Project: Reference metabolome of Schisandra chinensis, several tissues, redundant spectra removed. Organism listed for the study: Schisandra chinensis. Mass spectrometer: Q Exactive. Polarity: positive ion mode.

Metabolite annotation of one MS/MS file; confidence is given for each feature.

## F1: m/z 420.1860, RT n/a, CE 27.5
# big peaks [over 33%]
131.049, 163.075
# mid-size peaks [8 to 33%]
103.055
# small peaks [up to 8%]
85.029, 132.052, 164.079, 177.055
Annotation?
Likely formula C18H26O10 ([M+NH4]+, ion C18H30NO10+).
Peaks:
- 163.075 C10H11O2+
- 131.049 C9H7O+
- 103.055 C8H7+

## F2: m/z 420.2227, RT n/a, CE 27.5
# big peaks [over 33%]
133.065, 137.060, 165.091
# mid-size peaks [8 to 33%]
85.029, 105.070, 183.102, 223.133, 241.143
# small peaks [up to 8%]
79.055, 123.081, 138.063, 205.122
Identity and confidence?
Likely formula C19H30O9 ([M+NH4]+, ion C19H34NO9+). Class: Organooxygen compounds.
Peaks:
- 241.143 C13H21O4+ (C6H13NO5 lost)
- 223.133 C13H19O3+ (C6H15NO6 lost)
- 183.102 C10H15O3+
- 165.091 C10H13O2+
- 137.060 C8H9O2+
- 133.065 C9H9O+
- 105.070 C8H9+
- 85.029 C4H5O2+
- 79.055 C6H7+

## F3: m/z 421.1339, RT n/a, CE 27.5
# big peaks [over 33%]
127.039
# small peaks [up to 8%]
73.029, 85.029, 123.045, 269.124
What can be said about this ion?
C17H24O12, [M+H]+, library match (level 2). SMILES Cc1occc(=O)c1OC1OC(COC2OCC(O)(CO)C2O)C(O)C(O)C1O Isomers are not excluded.
Peaks:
- 127.039 C6H7O3+
- 85.029 C4H5O2+

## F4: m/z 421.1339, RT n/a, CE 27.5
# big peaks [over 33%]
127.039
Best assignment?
C17H24O12, [M+H]+, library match (level 2). SMILES O=c1ccoc(C)c1OC1OC(COC2OCC(O)(CO)C2O)C(O)C(O)C1O Isomers are not excluded. Belongs to Organic oxygen compounds / Organooxygen compounds.
Peaks:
- 127.039 C6H7O3+

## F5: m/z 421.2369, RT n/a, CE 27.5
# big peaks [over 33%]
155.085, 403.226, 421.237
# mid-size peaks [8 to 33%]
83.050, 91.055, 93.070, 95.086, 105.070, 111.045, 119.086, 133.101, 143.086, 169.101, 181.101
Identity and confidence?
The ion is C27H33O4+.
Peaks:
- 421.237 C27H33O4+ precursor
- 403.226 C27H31O3+ (H2O lost)
- 181.101 C14H13+
- 169.101 C13H13+
- 155.085 C12H11+
- 143.086 C11H11+
- 133.101 C10H13+
- 119.086 C9H11+
- 111.045 C6H7O2+
- 105.070 C8H9+
- 95.086 C7H11+
- 93.070 C7H9+
- 91.055 C7H7+
- 83.050 C5H7O+

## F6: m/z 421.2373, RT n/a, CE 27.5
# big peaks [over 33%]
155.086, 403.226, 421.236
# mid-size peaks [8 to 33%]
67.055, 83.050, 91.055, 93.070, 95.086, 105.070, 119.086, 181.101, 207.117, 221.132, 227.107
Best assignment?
The ion is C27H33O4+.
Peaks:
- 421.236 C27H33O4+ precursor
- 403.226 C27H31O3+ (H2O lost)
- 227.107 C15H15O2+ (C12H18O2 lost)
- 221.132 C17H17+
- 207.117 C16H15+
- 181.101 C14H13+
- 155.086 C12H11+
- 119.086 C9H11+
- 105.070 C8H9+
- 95.086 C7H11+
- 93.070 C7H9+
- 91.055 C7H7+
- 83.050 C5H7O+
- 67.055 C5H7+

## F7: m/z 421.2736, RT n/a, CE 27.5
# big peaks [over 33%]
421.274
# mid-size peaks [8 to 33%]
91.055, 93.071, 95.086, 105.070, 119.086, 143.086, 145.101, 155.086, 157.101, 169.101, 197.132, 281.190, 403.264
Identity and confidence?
Formula only (level 4): ion C28H37O3+; adduct uncertain.
Peaks:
- 421.274 C28H37O3+ precursor
- 403.264 C28H35O2+ (H2O lost)
- 281.190 C20H25O+ (C8H12O2 lost)
- 197.132 C15H17+
- 169.101 C13H13+
- 157.101 C12H13+
- 155.086 C12H11+
- 145.101 C11H13+
- 143.086 C11H11+
- 119.086 C9H11+
- 105.070 C8H9+
- 95.086 C7H11+
- 93.071 C7H9+
- 91.055 C7H7+

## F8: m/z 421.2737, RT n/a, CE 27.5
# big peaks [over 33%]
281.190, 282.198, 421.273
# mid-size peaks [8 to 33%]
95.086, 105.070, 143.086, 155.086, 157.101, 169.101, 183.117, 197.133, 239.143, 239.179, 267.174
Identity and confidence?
Best ion formula, uncertain: C28H37O3+.
Peaks:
- 421.273 C28H37O3+ precursor
- 282.198 C20H26O+•
- 281.190 C20H25O+ (C8H12O2 lost)
- 267.174 C19H23O+ (C9H14O2 lost)
- 239.179 C18H23+ (C10H14O3 lost)
- 239.143 C17H19O+ (C11H18O2 lost)
- 197.133 C15H17+
- 183.117 C14H15+
- 169.101 C13H13+
- 157.101 C12H13+
- 155.086 C12H11+
- 143.086 C11H11+
- 105.070 C8H9+
- 95.086 C7H11+

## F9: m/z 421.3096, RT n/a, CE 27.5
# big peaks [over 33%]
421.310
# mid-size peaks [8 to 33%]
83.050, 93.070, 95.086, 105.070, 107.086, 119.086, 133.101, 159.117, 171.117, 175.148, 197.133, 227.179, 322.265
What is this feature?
Best ion formula, uncertain: C29H41O2+.
Peaks:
- 421.310 C29H41O2+ precursor
- 322.265 C24H34+•
- 227.179 C17H23+ (C12H18O2 lost)
- 197.133 C15H17+
- 175.148 C13H19+
- 171.117 C13H15+
- 159.117 C12H15+
- 133.101 C10H13+
- 119.086 C9H11+
- 107.086 C8H11+
- 105.070 C8H9+
- 95.086 C7H11+
- 93.070 C7H9+
- 83.050 C5H7O+

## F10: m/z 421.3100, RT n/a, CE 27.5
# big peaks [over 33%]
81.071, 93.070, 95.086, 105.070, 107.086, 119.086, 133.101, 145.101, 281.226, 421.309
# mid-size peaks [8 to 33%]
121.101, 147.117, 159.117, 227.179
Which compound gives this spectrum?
Best ion formula, uncertain: C29H41O2+.
Peaks:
- 421.309 C29H41O2+ precursor
- 281.226 C21H29+ (C8H12O2 lost)
- 227.179 C17H23+ (C12H18O2 lost)
- 159.117 C12H15+
- 147.117 C11H15+
- 145.101 C11H13+
- 133.101 C10H13+
- 121.101 C9H13+
- 119.086 C9H11+
- 107.086 C8H11+
- 105.070 C8H9+
- 95.086 C7H11+
- 93.070 C7H9+
- 81.071 C6H9+

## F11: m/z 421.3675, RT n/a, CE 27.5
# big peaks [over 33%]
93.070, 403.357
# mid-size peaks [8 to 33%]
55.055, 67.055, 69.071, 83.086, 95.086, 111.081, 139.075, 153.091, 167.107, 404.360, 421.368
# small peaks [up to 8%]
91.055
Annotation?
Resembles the [M+H]+ spectrum of tCFA15 (CC1=C(CCCCCCCCCCCCCCCO)C(C)(C)CCC1=O, m/z 365.3414); the precursor differs by +C3H4O. Likely C27H48O3, observed as [M+H]+. Treat the relationship as a lead only.
Peaks:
- 421.368 C27H49O3+ precursor
- 403.357 C27H47O2+ (H2O lost)
- 167.107 C10H15O2+
- 153.091 C9H13O2+
- 139.075 C8H11O2+
- 111.081 C7H11O+
- 95.086 C7H11+
- 93.070 C7H9+
- 91.055 C7H7+
- 83.086 C6H11+
- 69.071 C5H9+
- 67.055 C5H7+
- 55.055 C4H7+

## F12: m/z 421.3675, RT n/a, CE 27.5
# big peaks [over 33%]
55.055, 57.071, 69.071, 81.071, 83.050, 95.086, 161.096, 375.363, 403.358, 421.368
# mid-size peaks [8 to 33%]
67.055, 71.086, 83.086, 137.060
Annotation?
Likely formula C27H48O3 ([M+H]+, ion C27H49O3+).
Peaks:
- 421.368 C27H49O3+ precursor
- 403.358 C27H47O2+ (H2O lost)
- 375.363 C26H47O+ (CH2O2 lost)
- 161.096 C11H13O+
- 137.060 C8H9O2+
- 95.086 C7H11+
- 83.086 C6H11+
- 83.050 C5H7O+
- 81.071 C6H9+
- 71.086 C5H11+
- 69.071 C5H9+
- 67.055 C5H7+
- 57.071 C4H9+
- 55.055 C4H7+

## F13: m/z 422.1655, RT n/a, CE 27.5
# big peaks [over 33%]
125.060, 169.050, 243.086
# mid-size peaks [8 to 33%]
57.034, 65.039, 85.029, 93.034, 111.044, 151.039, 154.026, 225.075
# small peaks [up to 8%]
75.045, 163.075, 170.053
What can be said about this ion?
Likely formula C17H24O11 ([M+NH4]+, ion C17H28NO11+).
Peaks:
- 243.086 C11H15O6+ (C6H13NO5 lost)
- 225.075 C11H13O5+ (C6H15NO6 lost)
- 169.050 C8H9O4+
- 163.075 C10H11O2+
- 154.026 C7H6O4+•
- 151.039 C8H7O3+
- 125.060 C7H9O2+
- 111.044 C6H7O2+
- 93.034 C6H5O+
- 85.029 C4H5O2+
- 75.045 C3H7O2+
- 65.039 C5H5+
- 57.034 C3H5O+
Ranked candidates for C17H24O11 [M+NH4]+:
- 0.15 COc1cc(C(=O)OCC(O)CO)ccc1OC1OC(CO)C(O)C(O)C1O (in silico)
- 0.05 COc1cc(C(=O)O)ccc1OC(CO)COC1OC(CO)C(O)C(O)C1O (in silico)
- 0.80 something else

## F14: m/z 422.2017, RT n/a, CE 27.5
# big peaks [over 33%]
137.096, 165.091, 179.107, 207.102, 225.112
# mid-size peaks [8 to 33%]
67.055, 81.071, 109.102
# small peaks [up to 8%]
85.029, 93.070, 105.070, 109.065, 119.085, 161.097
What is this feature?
Likely formula C18H28O10 ([M+NH4]+, ion C18H32NO10+).
Peaks:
- 225.112 C12H17O4+ (C6H15NO6 lost)
- 207.102 C12H15O3+
- 179.107 C11H15O2+
- 165.091 C10H13O2+
- 161.097 C11H13O+
- 137.096 C9H13O+
- 119.085 C9H11+
- 109.102 C8H13+
- 109.065 C7H9O+
- 105.070 C8H9+
- 93.070 C7H9+
- 85.029 C4H5O2+
- 81.071 C6H9+
- 67.055 C5H7+
Ranked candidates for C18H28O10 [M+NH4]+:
- 0.06 CC(=CC=CCC(C)C(O)CC(=O)O)C(=O)OC1OC(CO)C(O)C(O)C1O
- 0.04 CC(=CC=CCC(C)C(CC(=O)O)OC1OC(CO)C(O)C(O)C1O)C(=O)O
- 0.90 something else

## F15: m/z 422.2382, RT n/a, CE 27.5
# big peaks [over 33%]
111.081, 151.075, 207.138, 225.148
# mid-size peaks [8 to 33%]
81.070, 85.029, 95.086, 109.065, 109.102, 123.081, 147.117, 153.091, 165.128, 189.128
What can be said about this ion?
Likely formula C19H32O9 ([M+NH4]+, ion C19H36NO9+).
Peaks:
- 225.148 C13H21O3+ (C6H15NO6 lost)
- 207.138 C13H19O2+
- 189.128 C13H17O+
- 165.128 C11H17O+
- 153.091 C9H13O2+
- 151.075 C9H11O2+
- 147.117 C11H15+
- 123.081 C8H11O+
- 111.081 C7H11O+
- 109.102 C8H13+
- 109.065 C7H9O+
- 95.086 C7H11+
- 85.029 C4H5O2+
- 81.070 C6H9+

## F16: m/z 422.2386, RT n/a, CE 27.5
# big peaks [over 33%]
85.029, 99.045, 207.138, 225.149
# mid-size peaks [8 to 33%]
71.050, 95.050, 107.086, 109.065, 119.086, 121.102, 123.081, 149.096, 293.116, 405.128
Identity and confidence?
Likely formula C19H32O9 ([M+NH4]+, ion C19H36NO9+).
Peaks:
- 225.149 C13H21O3+ (C6H15NO6 lost)
- 207.138 C13H19O2+
- 149.096 C10H13O+
- 123.081 C8H11O+
- 121.102 C9H13+
- 119.086 C9H11+
- 109.065 C7H9O+
- 107.086 C8H11+
- 99.045 C5H7O2+
- 95.050 C6H7O+
- 85.029 C4H5O2+
- 71.050 C4H7O+

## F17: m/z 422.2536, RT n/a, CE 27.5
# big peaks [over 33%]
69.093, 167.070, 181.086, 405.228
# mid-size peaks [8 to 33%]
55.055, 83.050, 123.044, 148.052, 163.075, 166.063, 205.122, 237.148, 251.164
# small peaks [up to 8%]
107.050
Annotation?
Likely formula C23H32O6 ([M+NH4]+, ion C23H36NO6+). Class: Dibenzylbutane lignans.
Peaks:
- 405.228 C23H33O6+ (NH3 lost)
- 251.164 C15H23O3+ (C8H13NO3 lost)
- 237.148 C14H21O3+ (C9H15NO3 lost)
- 205.122 C13H17O2+
- 181.086 C10H13O3+
- 167.070 C9H11O3+
- 166.063 C9H10O3+•
- 163.075 C10H11O2+
- 123.044 C7H7O2+
- 107.050 C7H7O+
- 83.050 C5H7O+
- 55.055 C4H7+
Ranked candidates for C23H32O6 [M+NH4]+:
- 0.13 COc1cc(CC(C)C(C)Cc2cc(OC)c(OC)c(OC)c2)cc(O)c1OC (in silico)
- 0.04 COc1cc(CC(C)C(C)Cc2cc(OC)c(OC)c(OC)c2)cc(OC)c1O (in silico)
- 0.83 something else

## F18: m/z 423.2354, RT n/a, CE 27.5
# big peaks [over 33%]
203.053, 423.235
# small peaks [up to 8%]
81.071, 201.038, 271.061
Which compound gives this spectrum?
Likely formula C21H36O7 ([M+Na]+, ion C21H36NaO7+).
Peaks:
- 423.235 C21H36NaO7+ precursor
- 203.053 C6H12NaO6+
- 201.038 C6H10NaO6+
Ranked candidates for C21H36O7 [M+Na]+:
- 0.10 C=CC(C)(CCC=C(C)C(O)CC=C(C)C)OC1OC(CO)C(O)C(O)C1O
- 0.90 something else

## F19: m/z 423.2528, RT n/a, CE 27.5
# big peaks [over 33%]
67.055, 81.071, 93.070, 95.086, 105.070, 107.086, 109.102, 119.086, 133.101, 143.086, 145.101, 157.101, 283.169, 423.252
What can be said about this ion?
The ion is C27H35O4+.
Peaks:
- 423.252 C27H35O4+ precursor
- 283.169 C19H23O2+ (C8H12O2 lost)
- 157.101 C12H13+
- 145.101 C11H13+
- 143.086 C11H11+
- 133.101 C10H13+
- 119.086 C9H11+
- 109.102 C8H13+
- 107.086 C8H11+
- 105.070 C8H9+
- 95.086 C7H11+
- 93.070 C7H9+
- 81.071 C6H9+
- 67.055 C5H7+

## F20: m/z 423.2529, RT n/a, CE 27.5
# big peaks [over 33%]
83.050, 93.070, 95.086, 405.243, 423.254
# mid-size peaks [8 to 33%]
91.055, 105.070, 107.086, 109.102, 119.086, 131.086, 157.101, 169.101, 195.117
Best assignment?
Best ion formula, uncertain: C27H35O4+.
Peaks:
- 423.254 C27H35O4+ precursor
- 405.243 C27H33O3+ (H2O lost)
- 195.117 C15H15+
- 169.101 C13H13+
- 157.101 C12H13+
- 131.086 C10H11+
- 119.086 C9H11+
- 109.102 C8H13+
- 107.086 C8H11+
- 105.070 C8H9+
- 95.086 C7H11+
- 93.070 C7H9+
- 91.055 C7H7+
- 83.050 C5H7O+

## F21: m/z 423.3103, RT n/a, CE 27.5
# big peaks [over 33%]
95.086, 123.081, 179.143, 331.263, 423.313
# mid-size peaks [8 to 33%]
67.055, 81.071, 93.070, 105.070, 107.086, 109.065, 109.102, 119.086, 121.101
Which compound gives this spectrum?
Likely formula C25H42O5 ([M+H]+, ion C25H43O5+).
Peaks:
- 423.313 C25H43O5+ precursor
- 331.263 C22H35O2+ (C3H8O3 lost)
- 179.143 C12H19O+
- 123.081 C8H11O+
- 121.101 C9H13+
- 119.086 C9H11+
- 109.102 C8H13+
- 109.065 C7H9O+
- 107.086 C8H11+
- 105.070 C8H9+
- 95.086 C7H11+
- 93.070 C7H9+
- 81.071 C6H9+
- 67.055 C5H7+
Ranked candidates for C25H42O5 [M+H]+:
- 0.16 CCCCCc1oc(C=CCCCCCCCCC(=O)OCC(O)CO)c(C)c1C (in silico)
- 0.84 something else

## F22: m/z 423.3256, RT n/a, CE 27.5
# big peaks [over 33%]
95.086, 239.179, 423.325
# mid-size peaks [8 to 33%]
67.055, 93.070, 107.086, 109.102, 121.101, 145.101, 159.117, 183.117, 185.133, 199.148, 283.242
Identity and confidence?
The ion is C29H43O2+.
Peaks:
- 423.325 C29H43O2+ precursor
- 283.242 C21H31+ (C8H12O2 lost)
- 239.179 C18H23+ (C11H20O2 lost)
- 199.148 C15H19+
- 185.133 C14H17+
- 183.117 C14H15+
- 159.117 C12H15+
- 145.101 C11H13+
- 121.101 C9H13+
- 109.102 C8H13+
- 107.086 C8H11+
- 95.086 C7H11+
- 93.070 C7H9+
- 67.055 C5H7+

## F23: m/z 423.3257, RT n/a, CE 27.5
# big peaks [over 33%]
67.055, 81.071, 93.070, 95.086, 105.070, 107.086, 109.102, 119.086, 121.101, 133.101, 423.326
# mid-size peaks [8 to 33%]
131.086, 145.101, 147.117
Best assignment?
The ion is C29H43O2+.
Peaks:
- 423.326 C29H43O2+ precursor
- 147.117 C11H15+
- 145.101 C11H13+
- 133.101 C10H13+
- 131.086 C10H11+
- 121.101 C9H13+
- 119.086 C9H11+
- 109.102 C8H13+
- 107.086 C8H11+
- 105.070 C8H9+
- 95.086 C7H11+
- 93.070 C7H9+
- 81.071 C6H9+
- 67.055 C5H7+

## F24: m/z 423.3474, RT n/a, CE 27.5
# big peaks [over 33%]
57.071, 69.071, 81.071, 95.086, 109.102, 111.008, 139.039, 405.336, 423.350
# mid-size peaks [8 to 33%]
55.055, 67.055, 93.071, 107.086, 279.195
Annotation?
Likely formula C26H46O4 ([M+H]+, ion C26H47O4+).
Peaks:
- 423.350 C26H47O4+ precursor
- 405.336 C26H45O3+ (H2O lost)
- 279.195 C17H27O3+ (C9H20O lost)
- 139.039 C7H7O3+
- 111.008 C5H3O3+
- 109.102 C8H13+
- 107.086 C8H11+
- 95.086 C7H11+
- 93.071 C7H9+
- 81.071 C6H9+
- 69.071 C5H9+
- 67.055 C5H7+
- 57.071 C4H9+
- 55.055 C4H7+

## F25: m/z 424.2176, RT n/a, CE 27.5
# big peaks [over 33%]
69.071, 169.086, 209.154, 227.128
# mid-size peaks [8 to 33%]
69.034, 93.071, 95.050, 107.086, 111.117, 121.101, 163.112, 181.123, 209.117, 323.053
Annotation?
Likely formula C18H30O10 ([M+NH4]+, ion C18H34NO10+).
Peaks:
- 227.128 C12H19O4+ (C6H15NO6 lost)
- 209.154 C13H21O2+
- 209.117 C12H17O3+
- 181.123 C11H17O2+
- 169.086 C9H13O3+
- 163.112 C11H15O+
- 121.101 C9H13+
- 111.117 C8H15+
- 107.086 C8H11+
- 95.050 C6H7O+
- 93.071 C7H9+
- 69.071 C5H9+
- 69.034 C4H5O+

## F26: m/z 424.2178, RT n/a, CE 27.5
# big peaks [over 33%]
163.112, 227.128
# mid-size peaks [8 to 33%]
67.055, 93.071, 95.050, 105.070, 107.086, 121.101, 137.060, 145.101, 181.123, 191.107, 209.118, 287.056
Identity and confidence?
Likely formula C18H30O10 ([M+NH4]+, ion C18H34NO10+).
Peaks:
- 227.128 C12H19O4+ (C6H15NO6 lost)
- 209.118 C12H17O3+
- 191.107 C12H15O2+
- 181.123 C11H17O2+
- 163.112 C11H15O+
- 145.101 C11H13+
- 137.060 C8H9O2+
- 121.101 C9H13+
- 107.086 C8H11+
- 105.070 C8H9+
- 95.050 C6H7O+
- 93.071 C7H9+
- 67.055 C5H7+

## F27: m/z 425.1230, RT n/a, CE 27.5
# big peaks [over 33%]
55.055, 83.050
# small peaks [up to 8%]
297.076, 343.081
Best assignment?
The ion is C23H21O8+.
Peaks:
- 343.081 C18H15O7+ (C5H6O lost)
- 83.050 C5H7O+
- 55.055 C4H7+

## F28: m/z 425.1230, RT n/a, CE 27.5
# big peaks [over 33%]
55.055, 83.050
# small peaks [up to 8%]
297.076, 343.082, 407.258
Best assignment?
The ion is C23H21O8+.
Peaks:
- 343.082 C18H15O7+ (C5H6O lost)
- 297.076 C17H13O5+ (C6H8O3 lost)
- 83.050 C5H7O+
- 55.055 C4H7+

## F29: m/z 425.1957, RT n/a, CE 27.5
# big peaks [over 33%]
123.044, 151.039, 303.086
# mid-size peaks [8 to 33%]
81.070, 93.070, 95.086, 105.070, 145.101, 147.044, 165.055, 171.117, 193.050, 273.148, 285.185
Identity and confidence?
Best ion formula, uncertain: C25H29O6+.
Peaks:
- 303.086 C16H15O6+ (C9H14 lost)
- 285.185 C19H25O2+ (C6H4O4 lost)
- 273.148 C17H21O3+ (C8H8O3 lost)
- 193.050 C10H9O4+
- 171.117 C13H15+
- 165.055 C9H9O3+
- 151.039 C8H7O3+
- 147.044 C9H7O2+
- 145.101 C11H13+
- 123.044 C7H7O2+
- 105.070 C8H9+
- 95.086 C7H11+
- 93.070 C7H9+
- 81.070 C6H9+

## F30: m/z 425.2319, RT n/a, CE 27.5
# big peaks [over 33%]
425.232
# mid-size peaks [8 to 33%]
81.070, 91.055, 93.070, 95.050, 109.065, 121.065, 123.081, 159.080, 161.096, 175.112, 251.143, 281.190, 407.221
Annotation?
Best ion formula, uncertain: C26H33O5+.
Peaks:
- 425.232 C26H33O5+ precursor
- 407.221 C26H31O4+ (H2O lost)
- 281.190 C20H25O+ (C6H8O4 lost)
- 251.143 C18H19O+ (C8H14O4 lost)
- 175.112 C12H15O+
- 161.096 C11H13O+
- 159.080 C11H11O+
- 123.081 C8H11O+
- 121.065 C8H9O+
- 109.065 C7H9O+
- 95.050 C6H7O+
- 93.070 C7H9+
- 91.055 C7H7+
- 81.070 C6H9+

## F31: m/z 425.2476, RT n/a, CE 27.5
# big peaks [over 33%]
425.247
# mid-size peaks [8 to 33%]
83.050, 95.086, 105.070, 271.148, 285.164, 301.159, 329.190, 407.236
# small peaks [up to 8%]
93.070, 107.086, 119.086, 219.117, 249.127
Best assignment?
Level 4: C30H33O2+.
Peaks:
- 425.247 C30H33O2+ precursor
- 329.190 C24H25O+ (C6H8O lost)
- 301.159 C22H21O+ (C8H12O lost)
- 285.164 C22H21+ (C8H12O2 lost)
- 271.148 C21H19+ (C9H14O2 lost)
- 249.127 C18H17O+ (C12H16O lost)
- 219.117 C17H15+
- 119.086 C9H11+
- 107.086 C8H11+
- 105.070 C8H9+
- 95.086 C7H11+
- 93.070 C7H9+
- 83.050 C5H7O+

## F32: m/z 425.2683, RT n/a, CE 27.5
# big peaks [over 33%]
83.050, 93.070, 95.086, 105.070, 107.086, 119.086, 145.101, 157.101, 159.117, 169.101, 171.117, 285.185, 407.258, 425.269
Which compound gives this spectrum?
The ion is C27H37O4+.
Peaks:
- 425.269 C27H37O4+ precursor
- 407.258 C27H35O3+ (H2O lost)
- 285.185 C19H25O2+ (C8H12O2 lost)
- 171.117 C13H15+
- 169.101 C13H13+
- 159.117 C12H15+
- 157.101 C12H13+
- 145.101 C11H13+
- 119.086 C9H11+
- 107.086 C8H11+
- 105.070 C8H9+
- 95.086 C7H11+
- 93.070 C7H9+
- 83.050 C5H7O+

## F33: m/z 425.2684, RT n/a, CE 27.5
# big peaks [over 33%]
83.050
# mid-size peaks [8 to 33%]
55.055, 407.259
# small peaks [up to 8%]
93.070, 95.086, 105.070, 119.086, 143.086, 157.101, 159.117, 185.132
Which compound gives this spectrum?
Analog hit: vibsanin B | CC(C)=CCCC1(C)C=CC(OC(=O)C=C(C)C)C(C)(O)C=CC(=O)C(CO)=CC1 | [M+H-H2O]+ | delta +26.0157 | +C2H2. That gives C27H37O4+. The scaffold is a hypothesis.
Peaks:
- 407.259 C27H35O3+ (H2O lost)
- 185.132 C14H17+
- 159.117 C12H15+
- 157.101 C12H13+
- 143.086 C11H11+
- 119.086 C9H11+
- 105.070 C8H9+
- 95.086 C7H11+
- 93.070 C7H9+
- 83.050 C5H7O+
- 55.055 C4H7+
